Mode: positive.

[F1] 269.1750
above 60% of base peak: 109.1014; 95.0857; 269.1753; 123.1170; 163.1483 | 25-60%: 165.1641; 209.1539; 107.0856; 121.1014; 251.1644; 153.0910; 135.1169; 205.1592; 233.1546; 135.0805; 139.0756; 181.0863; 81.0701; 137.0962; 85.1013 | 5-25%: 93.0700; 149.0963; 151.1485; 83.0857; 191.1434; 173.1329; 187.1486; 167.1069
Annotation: Ion formula C15H25O4+; adduct and structure open. It comes off at 562 s.
Peak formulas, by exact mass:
81.0701 C6H9+
83.0857 C6H11+
85.1013 C6H13+
93.0700 C7H9+
95.0857 C7H11+
107.0856 C8H11+
109.1014 C8H13+
121.1014 C9H13+
123.1170 C9H15+
135.0805 C9H11O+
135.1169 C10H15+
137.0962 C9H13O+
139.0756 C8H11O2+
149.0963 C10H13O+
151.1485 C11H19+
153.0910 C9H13O2+
163.1483 C12H19+
165.1641 C12H21+
167.1069 C10H15O2+
173.1329 C13H17+ (loss of C2H8O4)
181.0863 C10H13O3+ (loss of C5H12O)
187.1486 C14H19+ (loss of CH6O4)
191.1434 C13H19O+ (loss of C2H6O3)
205.1592 C14H21O+ (loss of CH2O2 + H2O)
209.1539 C13H21O2+ (loss of C2H4O2)
233.1546 C15H21O2+ (loss of 2 H2O)
251.1644 C15H23O3+ (loss of H2O)
269.1753 C15H25O4+ (precursor)

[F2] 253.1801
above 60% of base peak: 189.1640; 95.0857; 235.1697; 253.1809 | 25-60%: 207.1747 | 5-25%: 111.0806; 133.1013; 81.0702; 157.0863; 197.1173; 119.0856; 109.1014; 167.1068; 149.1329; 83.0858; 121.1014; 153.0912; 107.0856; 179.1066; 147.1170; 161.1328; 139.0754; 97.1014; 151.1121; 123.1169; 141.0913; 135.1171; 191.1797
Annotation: Ion formula C15H25O3+; adduct and structure open. It comes off at 567 s.
Peak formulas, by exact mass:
81.0702 C6H9+
83.0858 C6H11+
95.0857 C7H11+
97.1014 C7H13+
107.0856 C8H11+
109.1014 C8H13+
111.0806 C7H11O+
119.0856 C9H11+
121.1014 C9H13+
123.1169 C9H15+
133.1013 C10H13+
135.1171 C10H15+
139.0754 C8H11O2+
141.0913 C8H13O2+
147.1170 C11H15+
149.1329 C11H17+
151.1121 C10H15O+
153.0912 C9H13O2+
157.0863 C8H13O3+ (loss of C7H12)
161.1328 C12H17+ (loss of C3H8O3)
167.1068 C10H15O2+ (loss of C5H10O)
179.1066 C11H15O2+ (loss of C4H10O)
189.1640 C14H21+ (loss of CH2O2 + H2O)
191.1797 C14H23+ (loss of CH2O3)
197.1173 C11H17O3+ (loss of C4H8)
207.1747 C14H23O+ (loss of CH2O2)
235.1697 C15H23O2+ (loss of H2O)
253.1809 C15H25O3+ (precursor)

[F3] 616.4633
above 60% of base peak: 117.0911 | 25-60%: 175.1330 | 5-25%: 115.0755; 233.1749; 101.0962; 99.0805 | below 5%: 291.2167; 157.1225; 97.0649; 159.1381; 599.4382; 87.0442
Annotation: PPG (10), CC(O)COC(C)COC(C)COC(C)COC(C)COC(C)COC(C)COC(C)COC(C)COC(C)CO or a close isomer (C30H62O11, [M+NH4]+). Class: Organooxygen compounds. It comes off at 549 s.
Possible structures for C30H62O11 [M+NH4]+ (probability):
PPG (10), CC(O)COC(C)COC(C)COC(C)COC(C)COC(C)COC(C)COC(C)COC(C)COC(C)CO 0.48
CC(O)COC(C)COC(C)COC(C)COC(C)COCC(C)OCC(C)OCC(C)OCC(C)OCC(C)O 0.10
something else 0.42
Peak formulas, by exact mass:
99.0805 C6H11O+
101.0962 C6H13O+
115.0755 C6H11O2+
117.0911 C6H13O2+
175.1330 C9H19O3+
233.1749 C12H25O4+
291.2167 C15H31O5+

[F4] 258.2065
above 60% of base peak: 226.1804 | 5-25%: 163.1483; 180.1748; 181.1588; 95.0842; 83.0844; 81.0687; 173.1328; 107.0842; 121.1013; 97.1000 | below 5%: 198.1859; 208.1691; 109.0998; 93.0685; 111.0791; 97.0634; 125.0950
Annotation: C14H28NO3+; most likely C14H27NO3 as [M+H]+. No structure assigned. Class: Fatty Acyls. It comes off at 549 s.
Possible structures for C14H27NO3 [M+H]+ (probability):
COC(=O)CCCCCCCCCCCC(N)=O (in silico) 0.09
14-amino-14-oxotetradecanoic acid, NC(=O)CCCCCCCCCCCCC(=O)O (in silico) 0.03
something else 0.88
Peak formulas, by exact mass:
121.1013 C9H13+
163.1483 C12H19+ (loss of C2H9NO3)
173.1328 C13H17+ (loss of CH11NO3)
180.1748 C12H22N+ (loss of C2H6O3)
181.1588 C12H21O+ (loss of C2H7NO2)
198.1859 C12H24NO+ (loss of C2H4O2)
226.1804 C13H24NO2+ (loss of CH4O)

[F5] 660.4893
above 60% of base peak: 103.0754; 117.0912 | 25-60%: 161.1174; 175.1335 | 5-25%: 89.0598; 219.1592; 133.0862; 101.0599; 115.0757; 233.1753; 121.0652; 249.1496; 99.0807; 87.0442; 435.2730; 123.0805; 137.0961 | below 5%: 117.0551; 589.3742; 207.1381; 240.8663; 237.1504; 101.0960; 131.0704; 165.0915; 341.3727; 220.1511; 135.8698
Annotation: C32H70NO12+; most likely C32H66O12 as [M+NH4]+. No structure assigned. It comes off at 542 s.
Peak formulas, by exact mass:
87.0442 C4H7O2+
89.0598 C4H9O2+
99.0807 C6H11O+
101.0599 C5H9O2+
103.0754 C5H11O2+
115.0757 C6H11O2+
117.0551 C5H9O3+
117.0912 C6H13O2+
121.0652 C8H9O+
123.0805 C8H11O+
133.0862 C6H13O3+
137.0961 C9H13O+
161.1174 C8H17O3+
175.1335 C9H19O3+
207.1381 C13H19O2+
219.1592 C11H23O4+
233.1753 C12H25O4+
249.1496 C15H21O3+

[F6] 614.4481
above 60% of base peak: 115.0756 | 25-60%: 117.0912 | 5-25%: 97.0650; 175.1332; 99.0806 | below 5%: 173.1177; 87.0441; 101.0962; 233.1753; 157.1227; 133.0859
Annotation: C30H64NO11+; most likely C30H60O11 as [M+NH4]+. No structure assigned. Class: Organooxygen compounds. It comes off at 565 s.
Possible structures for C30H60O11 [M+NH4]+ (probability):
CC(O)COC(C)COC(C)COC(C)COC(C)COC(C)COC(C)COC(C)COC(C)COCC1CO1 (in silico) 0.14
CC(CO)OCC(C)OCC(C)OCC(C)OCC(C)OCC(C)OCC(C)OCC(C)OCC(C)OCC1CO1 (in silico) 0.03
something else 0.83
Peak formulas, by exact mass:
87.0441 C4H7O2+
97.0650 C6H9O+
99.0806 C6H11O+
115.0756 C6H11O2+
117.0912 C6H13O2+
173.1177 C9H17O3+
175.1332 C9H19O3+

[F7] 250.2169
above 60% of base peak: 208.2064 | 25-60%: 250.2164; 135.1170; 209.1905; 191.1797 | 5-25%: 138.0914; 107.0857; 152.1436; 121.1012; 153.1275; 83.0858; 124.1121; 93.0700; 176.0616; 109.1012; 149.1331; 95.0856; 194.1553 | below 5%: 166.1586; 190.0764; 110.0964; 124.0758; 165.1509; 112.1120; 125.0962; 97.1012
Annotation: Ion formula C16H28NO+; adduct and structure open. It comes off at 565 s.
Peak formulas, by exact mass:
83.0858 C6H11+
93.0700 C7H9+
95.0856 C7H11+
107.0857 C8H11+
109.1012 C8H13+
121.1012 C9H13+
124.1121 C8H14N+
135.1170 C10H15+
138.0914 C8H12NO+
149.1331 C11H17+
152.1436 C10H18N+ (loss of C6H10O)
153.1275 C10H17O+ (loss of C6H11N)
166.1586 C11H20N+ (loss of C5H8O)
191.1797 C14H23+ (loss of C2H5NO)
208.2064 C14H26N+ (loss of C2H2O)
209.1905 C14H25O+ (loss of C2H3N)
250.2164 C16H28NO+ (precursor)

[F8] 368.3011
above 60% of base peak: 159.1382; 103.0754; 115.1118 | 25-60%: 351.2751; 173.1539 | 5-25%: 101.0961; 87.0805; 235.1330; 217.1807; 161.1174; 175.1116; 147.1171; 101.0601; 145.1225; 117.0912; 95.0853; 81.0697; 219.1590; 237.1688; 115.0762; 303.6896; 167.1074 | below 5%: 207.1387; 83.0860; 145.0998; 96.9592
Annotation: C18H42NO6+; most likely C18H38O6 as [M+NH4]+. No structure assigned. Class: Organooxygen compounds. It comes off at 533 s.
Peak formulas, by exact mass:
81.0697 C6H9+
83.0860 C6H11+
87.0805 C5H11O+
95.0853 C7H11+
101.0601 C5H9O2+
101.0961 C6H13O+
103.0754 C5H11O2+
115.0762 C6H11O2+
115.1118 C7H15O+
117.0912 C6H13O2+
145.1225 C8H17O2+
147.1171 C11H15+
159.1382 C9H19O2+
161.1174 C8H17O3+
167.1074 C10H15O2+
173.1539 C10H21O2+
175.1116 C12H15O+
351.2751 C18H39O6+ (loss of NH3)

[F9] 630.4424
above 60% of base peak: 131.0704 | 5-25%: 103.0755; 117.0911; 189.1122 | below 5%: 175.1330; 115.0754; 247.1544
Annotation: C30H64NO12+; most likely C30H60O12 as [M+NH4]+. No structure assigned. It comes off at 549 s.
Possible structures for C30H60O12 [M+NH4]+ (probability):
CC(O)COC(C)COC(C)COC(C)COC(C)COC(C)COC(C)COC(C)COC(C)COC(C)C(=O)O (in silico) 0.09
CC(O)COC(C)COC(C)COC(C)COC(C)COC(C)COC(C)COC(C)COC(C)COCCC(=O)O 0.06
something else 0.85
Peak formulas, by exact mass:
103.0755 C5H11O2+
117.0911 C6H13O2+
131.0704 C6H11O3+
175.1330 C9H19O3+
189.1122 C9H17O4+

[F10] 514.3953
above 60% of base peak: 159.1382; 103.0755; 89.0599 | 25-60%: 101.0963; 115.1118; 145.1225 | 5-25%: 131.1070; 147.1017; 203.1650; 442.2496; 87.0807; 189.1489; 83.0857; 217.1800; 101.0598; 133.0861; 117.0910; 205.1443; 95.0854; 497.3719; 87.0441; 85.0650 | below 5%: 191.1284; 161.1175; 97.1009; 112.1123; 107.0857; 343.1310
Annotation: C25H56NO9+; most likely C25H52O9 as [M+NH4]+. No structure assigned. Class: Organooxygen compounds. It comes off at 563 s.
Peak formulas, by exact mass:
83.0857 C6H11+
85.0650 C5H9O+
87.0441 C4H7O2+
87.0807 C5H11O+
89.0599 C4H9O2+
95.0854 C7H11+
97.1009 C7H13+
101.0598 C5H9O2+
101.0963 C6H13O+
103.0755 C5H11O2+
115.1118 C7H15O+
117.0910 C6H13O2+
131.1070 C7H15O2+
133.0861 C6H13O3+
145.1225 C8H17O2+
147.1017 C7H15O3+
159.1382 C9H19O2+
161.1175 C8H17O3+
189.1489 C10H21O3+
191.1284 C9H19O4+
203.1650 C11H23O3+
205.1443 C10H21O4+
217.1800 C12H25O3+

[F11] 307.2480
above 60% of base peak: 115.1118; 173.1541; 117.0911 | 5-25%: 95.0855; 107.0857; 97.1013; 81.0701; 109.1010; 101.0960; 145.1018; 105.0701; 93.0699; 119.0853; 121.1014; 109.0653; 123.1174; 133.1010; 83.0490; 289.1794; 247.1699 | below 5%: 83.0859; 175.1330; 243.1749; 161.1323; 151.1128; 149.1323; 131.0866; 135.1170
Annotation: C16H35O5+; most likely C16H34O5 as [M+H]+. No structure assigned. Class: Organooxygen compounds. It comes off at 540 s.
Peak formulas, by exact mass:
81.0701 C6H9+
83.0490 C5H7O+
83.0859 C6H11+
93.0699 C7H9+
95.0855 C7H11+
97.1013 C7H13+
101.0960 C6H13O+
105.0701 C8H9+
107.0857 C8H11+
109.0653 C7H9O+
109.1010 C8H13+
115.1118 C7H15O+
117.0911 C6H13O2+
119.0853 C9H11+
121.1014 C9H13+
123.1174 C9H15+
133.1010 C10H13+
145.1018 C11H13+
149.1323 C11H17+
151.1128 C10H15O+
161.1323 C12H17+
173.1541 C10H21O2+
175.1330 C9H19O3+

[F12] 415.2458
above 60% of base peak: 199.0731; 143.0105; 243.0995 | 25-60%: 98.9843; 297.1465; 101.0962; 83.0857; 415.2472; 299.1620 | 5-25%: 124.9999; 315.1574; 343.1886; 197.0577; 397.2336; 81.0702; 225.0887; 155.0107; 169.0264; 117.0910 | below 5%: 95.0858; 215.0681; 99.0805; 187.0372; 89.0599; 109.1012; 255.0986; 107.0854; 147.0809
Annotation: C18H39O8P, [M+H]+: CCCCOCCOP(=O)(OCCOCCCC)OCCOCCC(C)O or an isomer (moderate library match). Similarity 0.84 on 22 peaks. It comes off at 542 s.
Peak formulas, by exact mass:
81.0702 C6H9+
83.0857 C6H11+
89.0599 C4H9O2+
98.9843 H4O4P+
99.0805 C6H11O+
101.0962 C6H13O+
117.0910 C6H13O2+
124.9999 C2H6O4P+
143.0105 C2H8O5P+
155.0107 C3H8O5P+
169.0264 C4H10O5P+
187.0372 C4H12O6P+
197.0577 C6H14O5P+
199.0731 C6H16O5P+
215.0681 C6H16O6P+
225.0887 C8H18O5P+
243.0995 C8H20O6P+
255.0986 C9H20O6P+
297.1465 C12H26O6P+
299.1620 C12H28O6P+
315.1574 C12H28O7P+
343.1886 C14H32O7P+ (loss of C4H8O)
415.2472 C18H40O8P+ (precursor)

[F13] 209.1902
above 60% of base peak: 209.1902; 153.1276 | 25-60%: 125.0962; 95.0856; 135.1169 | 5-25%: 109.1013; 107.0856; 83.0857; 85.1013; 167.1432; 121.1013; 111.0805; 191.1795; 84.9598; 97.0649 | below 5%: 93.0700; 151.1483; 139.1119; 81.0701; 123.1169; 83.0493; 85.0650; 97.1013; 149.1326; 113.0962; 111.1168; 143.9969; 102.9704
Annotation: Ion formula C14H25O+; adduct and structure open. It comes off at 562 s.
Peak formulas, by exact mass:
81.0701 C6H9+
83.0493 C5H7O+
83.0857 C6H11+
85.0650 C5H9O+
85.1013 C6H13+
93.0700 C7H9+
95.0856 C7H11+
97.0649 C6H9O+
97.1013 C7H13+
107.0856 C8H11+
109.1013 C8H13+
111.0805 C7H11O+ (loss of C7H14)
121.1013 C9H13+ (loss of C5H12O)
123.1169 C9H15+ (loss of C5H10O)
125.0962 C8H13O+ (loss of C6H12)
135.1169 C10H15+ (loss of C4H10O)
139.1119 C9H15O+ (loss of C5H10)
149.1326 C11H17+ (loss of C3H8O)
151.1483 C11H19+ (loss of C3H6O)
153.1276 C10H17O+ (loss of C4H8)
167.1432 C11H19O+ (loss of C3H6)
191.1795 C14H23+ (loss of H2O)
209.1902 C14H25O+ (precursor)

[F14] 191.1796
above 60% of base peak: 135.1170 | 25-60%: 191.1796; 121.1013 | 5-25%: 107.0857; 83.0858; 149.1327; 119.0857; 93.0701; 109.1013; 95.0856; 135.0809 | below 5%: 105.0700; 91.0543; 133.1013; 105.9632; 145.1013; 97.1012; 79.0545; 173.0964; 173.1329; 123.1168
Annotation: Ion formula C14H23+; adduct and structure open. It comes off at 569 s.
Peak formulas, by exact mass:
83.0858 C6H11+
91.0543 C7H7+
93.0701 C7H9+ (loss of C7H14)
95.0856 C7H11+ (loss of C7H12)
105.0700 C8H9+ (loss of C6H14)
107.0857 C8H11+ (loss of C6H12)
109.1013 C8H13+ (loss of C6H10)
119.0857 C9H11+ (loss of C5H12)
121.1013 C9H13+ (loss of C5H10)
133.1013 C10H13+ (loss of C4H10)
135.1170 C10H15+ (loss of C4H8)
149.1327 C11H17+ (loss of C3H6)
191.1796 C14H23+ (precursor)

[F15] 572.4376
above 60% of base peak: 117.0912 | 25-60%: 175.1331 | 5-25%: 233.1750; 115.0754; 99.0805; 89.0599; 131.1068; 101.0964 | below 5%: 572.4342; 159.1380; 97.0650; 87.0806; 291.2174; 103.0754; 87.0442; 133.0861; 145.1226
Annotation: C28H62NO10+; most likely C28H58O10 as [M+NH4]+. No structure assigned. It comes off at 571 s.
Possible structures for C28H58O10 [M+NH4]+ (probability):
COCC(C)OCC(C)OCC(C)OCC(C)OCC(C)OCC(C)OCC(C)OCC(C)OCC(C)O 0.22
COC(C)COC(C)COC(C)COC(C)COC(C)COC(C)COC(C)COC(C)COC(C)CO 0.12
something else 0.66
Peak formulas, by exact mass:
89.0599 C4H9O2+
99.0805 C6H11O+
101.0964 C6H13O+
115.0754 C6H11O2+
117.0912 C6H13O2+
131.1068 C7H15O2+
175.1331 C9H19O3+
233.1750 C12H25O4+
572.4342 C28H62NO10+ (precursor)

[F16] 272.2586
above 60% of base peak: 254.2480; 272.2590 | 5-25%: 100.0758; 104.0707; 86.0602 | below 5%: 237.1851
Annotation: C16H34NO2+; most likely C16H33NO2 as [M+H]+. No structure assigned. It comes off at 556 s.
Possible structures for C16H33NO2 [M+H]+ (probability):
CCCCCCCCCCCCN1CCOC(O)C1 (in silico) 0.11
something else 0.89
Peak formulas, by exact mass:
86.0602 C4H8NO+
100.0758 C5H10NO+
104.0707 C4H10NO2+
254.2480 C16H32NO+ (loss of H2O)
272.2590 C16H34NO2+ (precursor)

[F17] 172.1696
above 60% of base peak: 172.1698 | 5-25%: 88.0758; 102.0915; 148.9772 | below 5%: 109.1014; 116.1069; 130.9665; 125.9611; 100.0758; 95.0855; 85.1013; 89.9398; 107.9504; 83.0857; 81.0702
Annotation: C10H22NO+; most likely C10H21NO as [M+H]+. No structure assigned. It comes off at 544 s.
Possible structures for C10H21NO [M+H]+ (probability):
Decanamide, CCCCCCCCCC(N)=O 0.12
N,N-Dimethyloctanamide, CCCCCCCC(=O)N(C)C 0.07
something else 0.81
Peak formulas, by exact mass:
85.1013 C6H13+ (loss of C4H9NO)
88.0758 C4H10NO+ (loss of C6H12)
95.0855 C7H11+ (loss of C3H11NO)
100.0758 C5H10NO+ (loss of C5H12)
102.0915 C5H12NO+ (loss of C5H10)
109.1014 C8H13+ (loss of C2H9NO)
116.1069 C6H14NO+ (loss of C4H8)
172.1698 C10H22NO+ (precursor)

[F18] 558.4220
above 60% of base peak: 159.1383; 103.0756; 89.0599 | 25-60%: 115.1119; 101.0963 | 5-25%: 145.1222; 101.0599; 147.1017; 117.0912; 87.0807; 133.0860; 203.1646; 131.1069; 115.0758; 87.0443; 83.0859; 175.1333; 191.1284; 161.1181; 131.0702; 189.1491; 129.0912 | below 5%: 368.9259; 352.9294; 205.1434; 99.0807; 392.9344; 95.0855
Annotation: C27H60NO10+; most likely C27H56O10 as [M+NH4]+. No structure assigned. Class: Organooxygen compounds. It comes off at 561 s.
Possible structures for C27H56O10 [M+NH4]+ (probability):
CCCCCOCCOCCOCCOCCOCCOCCOCCOCCOCCOCCCC 0.11
something else 0.89
Peak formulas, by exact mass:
83.0859 C6H11+
87.0443 C4H7O2+
87.0807 C5H11O+
89.0599 C4H9O2+
101.0599 C5H9O2+
101.0963 C6H13O+
103.0756 C5H11O2+
115.0758 C6H11O2+
115.1119 C7H15O+
117.0912 C6H13O2+
129.0912 C7H13O2+
131.0702 C6H11O3+
131.1069 C7H15O2+
133.0860 C6H13O3+
145.1222 C8H17O2+
147.1017 C7H15O3+
159.1383 C9H19O2+
161.1181 C8H17O3+
175.1333 C9H19O3+
189.1491 C10H21O3+
191.1284 C9H19O4+
203.1646 C11H23O3+
205.1434 C10H21O4+

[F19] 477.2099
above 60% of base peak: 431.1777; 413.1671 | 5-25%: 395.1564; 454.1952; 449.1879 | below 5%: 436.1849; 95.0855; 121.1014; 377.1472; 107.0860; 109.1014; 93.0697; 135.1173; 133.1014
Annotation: No confident match or formula. It comes off at 538 s.

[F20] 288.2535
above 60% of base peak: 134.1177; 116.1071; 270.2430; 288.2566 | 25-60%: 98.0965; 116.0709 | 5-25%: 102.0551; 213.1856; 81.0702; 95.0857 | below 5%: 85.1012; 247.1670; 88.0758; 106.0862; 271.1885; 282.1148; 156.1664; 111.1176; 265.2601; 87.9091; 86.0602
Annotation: No confident match or formula. It comes off at 558 s.

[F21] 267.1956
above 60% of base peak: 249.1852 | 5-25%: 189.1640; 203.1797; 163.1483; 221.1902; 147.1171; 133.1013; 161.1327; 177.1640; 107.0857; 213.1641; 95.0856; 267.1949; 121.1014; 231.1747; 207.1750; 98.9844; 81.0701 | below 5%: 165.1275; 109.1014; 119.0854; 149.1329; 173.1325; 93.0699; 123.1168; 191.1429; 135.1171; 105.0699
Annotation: C16H27O3+; most likely C16H26O3 as [M+H]+. No structure assigned. It comes off at 536 s.
Peak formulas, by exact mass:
81.0701 C6H9+
95.0856 C7H11+
107.0857 C8H11+
109.1014 C8H13+
121.1014 C9H13+
133.1013 C10H13+
147.1171 C11H15+
161.1327 C12H17+
163.1483 C12H19+
165.1275 C11H17O+
177.1640 C13H21+ (loss of C3H6O3)
189.1640 C14H21+ (loss of C2H6O3)
203.1797 C15H23+ (loss of CH2O2 + H2O)
207.1750 C14H23O+ (loss of C2H4O2)
213.1641 C16H21+ (loss of 3 H2O)
221.1902 C15H25O+ (loss of CH2O2)
231.1747 C16H23O+ (loss of 2 H2O)
249.1852 C16H25O2+ (loss of H2O)
267.1949 C16H27O3+ (precursor)

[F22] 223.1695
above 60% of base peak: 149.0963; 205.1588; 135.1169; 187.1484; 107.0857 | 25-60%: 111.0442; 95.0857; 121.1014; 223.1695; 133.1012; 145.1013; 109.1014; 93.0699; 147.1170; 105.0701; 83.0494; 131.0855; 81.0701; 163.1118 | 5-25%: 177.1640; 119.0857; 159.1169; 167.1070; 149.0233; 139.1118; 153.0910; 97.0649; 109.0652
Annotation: Ion formula C14H23O2+; adduct and structure open. It comes off at 554 s.
Peak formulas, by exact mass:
81.0701 C6H9+
83.0494 C5H7O+
93.0699 C7H9+
95.0857 C7H11+
97.0649 C6H9O+
105.0701 C8H9+
107.0857 C8H11+
109.0652 C7H9O+
109.1014 C8H13+
111.0442 C6H7O2+
119.0857 C9H11+
121.1014 C9H13+
133.1012 C10H13+ (loss of C4H10O2)
135.1169 C10H15+ (loss of C4H8O2)
139.1118 C9H15O+ (loss of C5H8O)
145.1013 C11H13+ (loss of C3H10O2)
147.1170 C11H15+ (loss of C3H8O2)
149.0963 C10H13O+ (loss of C4H10O)
153.0910 C9H13O2+ (loss of C5H10)
159.1169 C12H15+ (loss of C2H8O2)
163.1118 C11H15O+ (loss of C3H8O)
167.1070 C10H15O2+ (loss of C4H8)
177.1640 C13H21+ (loss of CH2O2)
187.1484 C14H19+ (loss of 2 H2O)
205.1588 C14H21O+ (loss of H2O)
223.1695 C14H23O2+ (precursor)

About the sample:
Source given for the study: environmental samples
Instrument: Q Exactive
Material: aerosol filter extract
Data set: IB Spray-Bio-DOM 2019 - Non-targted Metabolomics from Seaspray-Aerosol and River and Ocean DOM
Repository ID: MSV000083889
